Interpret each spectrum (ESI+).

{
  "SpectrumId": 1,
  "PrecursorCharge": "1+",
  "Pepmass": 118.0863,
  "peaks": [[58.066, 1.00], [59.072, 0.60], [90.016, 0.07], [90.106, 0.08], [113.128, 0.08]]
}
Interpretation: Composition C5H12NO2+; not identified further. Likely class: Carboxylic acids and derivatives. Eluted at 5.1 min.
Annotated peaks: m/z 58.066 C3H8N+ loss of C2H4O2

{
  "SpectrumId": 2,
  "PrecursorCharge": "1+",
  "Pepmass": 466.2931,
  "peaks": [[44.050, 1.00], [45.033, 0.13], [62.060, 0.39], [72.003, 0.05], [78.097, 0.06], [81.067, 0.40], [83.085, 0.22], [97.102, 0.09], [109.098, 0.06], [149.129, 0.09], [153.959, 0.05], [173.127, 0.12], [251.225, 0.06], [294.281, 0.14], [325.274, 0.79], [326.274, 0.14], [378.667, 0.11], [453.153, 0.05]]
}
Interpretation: lysophosphatidylethanolamine; LPE 17:1; C22H44NO7P; [M+H]+. Eluted at 1.5 min.
Annotated peaks: m/z 44.050 C2H6N+; m/z 45.033 C2H5O+; m/z 62.060 C2H8NO+; m/z 83.085 C6H11+

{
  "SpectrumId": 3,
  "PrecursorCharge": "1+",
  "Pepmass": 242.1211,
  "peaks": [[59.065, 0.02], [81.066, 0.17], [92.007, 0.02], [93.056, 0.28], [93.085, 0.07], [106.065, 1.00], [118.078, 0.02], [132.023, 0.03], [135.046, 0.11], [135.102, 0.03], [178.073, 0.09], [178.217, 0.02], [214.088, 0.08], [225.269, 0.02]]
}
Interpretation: Ion C12H20NO2S+, likely [M+H]+ of C12H19NO2S; structure open. Eluted at 1.9 min.
Annotated peaks: m/z 93.056 C6H7N+•; m/z 106.065 C7H8N+ loss of C5H12O2S; m/z 135.046 C5H11O2S+ loss of C7H9N; m/z 214.088 C10H16NO2S+ loss of C2H4

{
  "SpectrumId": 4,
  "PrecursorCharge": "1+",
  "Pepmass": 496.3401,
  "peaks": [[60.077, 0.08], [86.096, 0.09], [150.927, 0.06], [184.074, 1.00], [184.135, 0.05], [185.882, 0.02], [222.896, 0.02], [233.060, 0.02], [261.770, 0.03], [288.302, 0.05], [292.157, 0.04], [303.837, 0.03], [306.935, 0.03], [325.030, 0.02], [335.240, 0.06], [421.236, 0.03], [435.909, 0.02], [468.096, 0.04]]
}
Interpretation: Composition C24H51NO7P+; not identified further. Likely class: Glycerophospholipids. Eluted at 1.5 min.
Annotated peaks: m/z 86.096 C5H12N+; m/z 184.074 C12H10NO+

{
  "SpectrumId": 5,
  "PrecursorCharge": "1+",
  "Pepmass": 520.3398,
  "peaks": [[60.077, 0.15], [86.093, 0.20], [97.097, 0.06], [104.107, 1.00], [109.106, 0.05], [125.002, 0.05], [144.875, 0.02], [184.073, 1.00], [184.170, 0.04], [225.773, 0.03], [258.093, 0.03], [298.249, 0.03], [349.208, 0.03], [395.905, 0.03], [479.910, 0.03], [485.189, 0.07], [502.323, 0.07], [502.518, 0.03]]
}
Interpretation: Lipid: LPC 18:2 (C26H50NO7P, [M+H]+). Double-bond position and branching are not determined. Eluted at 1.4 min.
Annotated peaks: m/z 104.107 C5H14NO+; m/z 184.073 C5H15NO4P+

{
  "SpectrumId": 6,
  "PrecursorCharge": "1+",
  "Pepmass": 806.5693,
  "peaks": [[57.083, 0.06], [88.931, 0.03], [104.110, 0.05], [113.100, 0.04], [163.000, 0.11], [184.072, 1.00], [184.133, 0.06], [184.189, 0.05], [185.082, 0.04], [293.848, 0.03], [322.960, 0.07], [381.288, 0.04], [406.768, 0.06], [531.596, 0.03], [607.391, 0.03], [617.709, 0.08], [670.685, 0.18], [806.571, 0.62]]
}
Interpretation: PC 38:6, C46H80NO8P, [M+H]+; phosphatidylcholine by its class-specific fragments. Sum composition; the individual chains are not resolved. Eluted at 4.7 min.
Annotated peaks: m/z 163.000 CH8O7P+; m/z 184.072 C5H15NO4P+; m/z 184.133 C10H18NO2+; m/z 806.571 C46H81NO8P+ precursor

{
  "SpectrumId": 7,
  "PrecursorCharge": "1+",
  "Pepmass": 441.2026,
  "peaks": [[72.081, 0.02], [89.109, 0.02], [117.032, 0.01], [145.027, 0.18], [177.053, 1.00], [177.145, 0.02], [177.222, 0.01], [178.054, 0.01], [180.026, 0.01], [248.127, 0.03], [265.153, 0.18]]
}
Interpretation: Tentative: Diferuloyl putrescine (C24H28N2O6, [M+H]+), COc1cc(C=CC(=O)NCCCCNC(=O)C=Cc2ccc(O)c(OC)c2)ccc1O, or a close isomer. Class: Phenols. Eluted at 0.6 min.
Annotated peaks: m/z 145.027 C9H5O2+; m/z 177.053 C10H9O3+; m/z 248.127 C14H18NO3+ loss of C10H11NO3; m/z 265.153 C14H21N2O3+ loss of C10H8O3

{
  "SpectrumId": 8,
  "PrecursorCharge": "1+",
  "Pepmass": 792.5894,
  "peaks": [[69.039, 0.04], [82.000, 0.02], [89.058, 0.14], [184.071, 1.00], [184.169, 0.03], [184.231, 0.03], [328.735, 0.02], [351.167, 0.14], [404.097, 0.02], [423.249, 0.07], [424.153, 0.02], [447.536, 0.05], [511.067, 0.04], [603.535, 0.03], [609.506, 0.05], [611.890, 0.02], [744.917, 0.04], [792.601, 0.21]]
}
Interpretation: Lipid: PC O-38:6 (C46H82NO7P, [M+H]+). Eluted at 5.3 min.
Annotated peaks: m/z 184.071 C9H12O4+•; m/z 423.249 C20H40O7P+

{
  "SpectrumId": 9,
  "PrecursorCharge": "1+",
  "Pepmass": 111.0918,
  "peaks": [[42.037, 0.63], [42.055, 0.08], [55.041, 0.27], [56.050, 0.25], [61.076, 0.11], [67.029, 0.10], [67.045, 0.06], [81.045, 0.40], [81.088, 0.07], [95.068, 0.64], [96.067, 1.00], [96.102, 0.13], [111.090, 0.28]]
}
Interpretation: Composition C6H11N2+; not identified further. Eluted at 1.0 min.
Annotated peaks: m/z 56.050 C3H6N+ loss of C3H5N; m/z 61.076 C2H9N2+ loss of C4H2; m/z 67.029 C3H3N2+ loss of C3H8; m/z 81.045 C4H5N2+ loss of C2H6; m/z 111.090 C6H11N2+ precursor
Structure candidates, most likely first: 1,2,3-trimethylimidazol-1-ium, Cc1n(C)cc[n+]1C as [M]+: 0.07; 2-Ethyl-4-methyl-1H-imidazole, CCc1nc(C)c[nH]1 as [M+H]+: 0.07; 1-Ethyl-3-methylimidazolium, CCn1cc[n+](C)c1 as [M]+: 0.04; other: 0.82

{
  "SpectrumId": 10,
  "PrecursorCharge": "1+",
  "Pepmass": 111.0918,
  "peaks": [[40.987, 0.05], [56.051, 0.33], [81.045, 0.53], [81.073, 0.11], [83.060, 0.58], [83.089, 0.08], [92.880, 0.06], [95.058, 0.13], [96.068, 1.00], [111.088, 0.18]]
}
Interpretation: Composition C6H11N2+; not identified further. Eluted at 3.8 min.
Annotated peaks: m/z 81.045 C4H5N2+ loss of C2H6; m/z 83.060 C4H7N2+ loss of C2H4

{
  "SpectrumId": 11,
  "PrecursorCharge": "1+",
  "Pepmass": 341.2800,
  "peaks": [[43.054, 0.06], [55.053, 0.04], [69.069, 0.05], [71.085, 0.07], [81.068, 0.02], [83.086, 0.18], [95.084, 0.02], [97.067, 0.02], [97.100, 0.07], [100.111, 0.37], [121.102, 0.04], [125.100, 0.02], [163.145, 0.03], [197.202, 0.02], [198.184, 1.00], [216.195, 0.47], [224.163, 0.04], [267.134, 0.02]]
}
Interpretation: [M+H]+, C19H36N2O3, O=C(O)CCCCCCCCCCCNC(=O)NC1CCCCC1, CUDA (internal standard) [level 2] Chain, branch and double-bond positions are not determined. Compound class: Fatty Acyls. Eluted at 0.9 min.
Annotated peaks: m/z 43.054 C3H7+; m/z 55.053 C4H7+; m/z 69.069 C5H9+; m/z 71.085 C5H11+; m/z 100.111 C6H14N+; m/z 198.184 C12H24NO+ loss of C7H13NO2; m/z 216.195 C12H26NO2+ loss of C7H11NO; m/z 224.163 C13H22NO2+ loss of C6H15NO

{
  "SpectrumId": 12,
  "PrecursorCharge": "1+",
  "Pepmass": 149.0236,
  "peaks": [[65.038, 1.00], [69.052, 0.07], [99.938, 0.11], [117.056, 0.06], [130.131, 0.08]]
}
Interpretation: Composition C8H5O3+; not identified further. Eluted at 3.3 min.
Annotated peaks: m/z 65.038 C5H5+ loss of C3O3

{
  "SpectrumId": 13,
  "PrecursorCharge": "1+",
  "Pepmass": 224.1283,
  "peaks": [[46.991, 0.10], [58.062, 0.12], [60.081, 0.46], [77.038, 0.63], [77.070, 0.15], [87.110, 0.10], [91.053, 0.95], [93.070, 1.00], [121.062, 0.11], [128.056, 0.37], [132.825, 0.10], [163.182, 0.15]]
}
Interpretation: Composition C12H18NO3+; not identified further. Eluted at 2.1 min.
Annotated peaks: m/z 60.081 C3H10N+ loss of C9H8O3; m/z 77.038 C6H5+ loss of C6H13NO3; m/z 91.053 C7H7+ loss of C5H11NO3; m/z 93.070 C7H9+ loss of C5H9NO3

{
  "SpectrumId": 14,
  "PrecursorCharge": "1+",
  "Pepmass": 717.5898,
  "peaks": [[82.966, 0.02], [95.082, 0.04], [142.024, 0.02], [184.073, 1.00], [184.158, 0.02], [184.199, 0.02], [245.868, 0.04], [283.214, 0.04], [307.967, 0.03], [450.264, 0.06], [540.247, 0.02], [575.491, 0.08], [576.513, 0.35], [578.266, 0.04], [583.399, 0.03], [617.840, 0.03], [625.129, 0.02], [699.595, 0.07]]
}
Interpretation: sphingomyelin; SM 35:1;O2; C40H81N2O6P; [M+H]+. Only the total of carbons and double bonds is known. Eluted at 5.3 min.
Annotated peaks: m/z 184.073 C5H15NO4P+

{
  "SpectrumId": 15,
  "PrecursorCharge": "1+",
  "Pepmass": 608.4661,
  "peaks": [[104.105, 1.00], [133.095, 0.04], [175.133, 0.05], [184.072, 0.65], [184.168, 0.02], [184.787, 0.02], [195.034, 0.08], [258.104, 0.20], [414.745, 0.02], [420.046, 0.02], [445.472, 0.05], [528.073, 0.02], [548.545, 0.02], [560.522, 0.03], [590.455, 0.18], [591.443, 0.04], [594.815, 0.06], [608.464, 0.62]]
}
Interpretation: [M+H]+ of LPC 24:0, C32H66NO7P (rule-based lipid annotation). Eluted at 4.2 min.
Annotated peaks: m/z 175.133 C9H19O3+; m/z 184.072 C5H15NO4P+; m/z 608.464 C32H67NO7P+ precursor

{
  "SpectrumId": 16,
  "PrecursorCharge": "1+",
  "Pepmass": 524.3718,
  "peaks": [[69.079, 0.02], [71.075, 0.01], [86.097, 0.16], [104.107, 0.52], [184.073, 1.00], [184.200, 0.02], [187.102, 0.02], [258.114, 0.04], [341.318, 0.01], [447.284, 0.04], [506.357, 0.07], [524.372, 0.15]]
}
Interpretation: [M+H]+ of LPC 18:0, C26H54NO7P (rule-based lipid annotation). Branching and the place of the chain on the backbone are not determined. Eluted at 2.4 min.
Annotated peaks: m/z 86.097 C5H12N+; m/z 104.107 C5H14NO+; m/z 184.073 C5H15NO4P+; m/z 524.372 C26H55NO7P+ precursor

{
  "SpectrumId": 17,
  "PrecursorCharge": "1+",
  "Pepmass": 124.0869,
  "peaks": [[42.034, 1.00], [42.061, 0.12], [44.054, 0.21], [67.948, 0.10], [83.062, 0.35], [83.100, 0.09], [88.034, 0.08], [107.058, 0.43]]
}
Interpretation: No annotation. Eluted at 0.7 min.

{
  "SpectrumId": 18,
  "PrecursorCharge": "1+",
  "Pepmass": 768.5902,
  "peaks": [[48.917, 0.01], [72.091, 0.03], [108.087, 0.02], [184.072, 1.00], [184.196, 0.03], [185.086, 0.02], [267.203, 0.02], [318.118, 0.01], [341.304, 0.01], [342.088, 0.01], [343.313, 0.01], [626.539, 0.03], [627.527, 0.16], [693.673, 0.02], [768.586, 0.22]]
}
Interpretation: Level 3: PC O-36:4 | C44H82NO7P | [M+H]+. Eluted at 5.4 min.
Annotated peaks: m/z 184.072 C5H15NO4P+; m/z 768.586 C44H83NO7P+ precursor

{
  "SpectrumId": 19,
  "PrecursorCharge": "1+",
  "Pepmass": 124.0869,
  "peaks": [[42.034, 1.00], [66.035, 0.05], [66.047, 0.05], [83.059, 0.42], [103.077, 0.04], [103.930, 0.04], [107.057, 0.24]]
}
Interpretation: Composition C6H10N3+; not identified further. Eluted at 2.6 min.
Annotated peaks: m/z 42.034 C2H4N+ loss of C4H6N2; m/z 83.059 C4H7N2+ loss of C2H3N

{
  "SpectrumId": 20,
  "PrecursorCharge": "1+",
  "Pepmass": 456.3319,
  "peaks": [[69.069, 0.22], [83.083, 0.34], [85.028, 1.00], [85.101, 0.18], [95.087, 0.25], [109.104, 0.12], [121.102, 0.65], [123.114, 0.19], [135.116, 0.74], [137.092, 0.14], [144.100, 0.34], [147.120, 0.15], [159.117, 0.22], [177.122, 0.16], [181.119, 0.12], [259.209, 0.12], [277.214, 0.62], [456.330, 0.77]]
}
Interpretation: Lipid: CAR 18:2;O2 (C25H45NO6, [M+H]+). Eluted at 0.7 min.
Annotated peaks: m/z 85.028 C4H5O2+; m/z 85.101 C6H13+; m/z 135.116 C10H15+; m/z 456.330 C25H46NO6+ precursor

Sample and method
Sample origin: Mus musculus
Method: Q-TOF positive mode, MS/MS, CSH column
Title: Metabolomics Workbench ST000321 - GNPS - Effects of LGG on current drinkers gut metabolism
Keywords: Metabolomics Workbench, ST000321, Metabolomics
